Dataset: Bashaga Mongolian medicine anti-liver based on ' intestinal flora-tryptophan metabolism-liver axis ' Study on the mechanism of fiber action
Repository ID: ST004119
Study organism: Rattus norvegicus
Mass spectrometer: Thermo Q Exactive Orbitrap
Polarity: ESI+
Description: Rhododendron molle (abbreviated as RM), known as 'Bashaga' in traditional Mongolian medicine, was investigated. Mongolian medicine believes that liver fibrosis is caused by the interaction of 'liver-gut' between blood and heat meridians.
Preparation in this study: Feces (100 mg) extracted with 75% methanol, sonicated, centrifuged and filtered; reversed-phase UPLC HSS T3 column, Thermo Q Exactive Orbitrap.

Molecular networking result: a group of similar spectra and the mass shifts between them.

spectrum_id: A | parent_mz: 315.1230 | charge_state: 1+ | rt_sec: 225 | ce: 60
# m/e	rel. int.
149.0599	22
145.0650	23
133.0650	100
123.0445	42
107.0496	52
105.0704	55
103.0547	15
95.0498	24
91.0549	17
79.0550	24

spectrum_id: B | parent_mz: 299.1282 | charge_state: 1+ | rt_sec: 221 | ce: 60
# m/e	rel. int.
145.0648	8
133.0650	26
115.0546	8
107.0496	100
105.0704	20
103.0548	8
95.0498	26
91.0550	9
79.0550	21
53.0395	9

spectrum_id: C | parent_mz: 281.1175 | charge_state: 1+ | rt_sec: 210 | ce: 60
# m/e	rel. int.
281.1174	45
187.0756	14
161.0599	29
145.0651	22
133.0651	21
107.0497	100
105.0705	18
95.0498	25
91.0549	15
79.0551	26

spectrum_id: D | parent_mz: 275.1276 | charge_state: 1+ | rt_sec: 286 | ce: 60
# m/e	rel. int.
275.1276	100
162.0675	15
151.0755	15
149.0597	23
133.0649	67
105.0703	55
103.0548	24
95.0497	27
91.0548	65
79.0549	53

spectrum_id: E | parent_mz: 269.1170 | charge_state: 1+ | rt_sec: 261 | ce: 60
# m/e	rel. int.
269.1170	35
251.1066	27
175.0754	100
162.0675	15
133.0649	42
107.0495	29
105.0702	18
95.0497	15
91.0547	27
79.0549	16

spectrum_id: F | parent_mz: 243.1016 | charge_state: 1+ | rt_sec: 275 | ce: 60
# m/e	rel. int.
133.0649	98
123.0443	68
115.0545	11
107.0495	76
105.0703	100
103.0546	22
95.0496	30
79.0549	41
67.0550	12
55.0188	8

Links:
F to A: +72.0215, +C3H4O2
F to C: +38.0159, +C3H2
B to A: +15.9949, +O
D to A: +39.9954, +C2O
E to A: +46.0060, +CH2O2

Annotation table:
F: Putatively Equol (C15H14O3, [M+H]+): Oc1ccc(C2COc3cc(O)ccc3C2)cc1
A: Likely formula C18H18O5 ([M+H]+, ion C18H19O5+).
C: Likely formula C18H16O3 ([M+H]+, ion C18H17O3+).
B: Enterolactone, O=C1OCC(Cc2cccc(O)c2)C1Cc1cccc(O)c1 or a close isomer (C18H18O4, [M+H]+).
D: Level 4: C16H19O4+.
E: Composition C17H17O3+; not identified further.
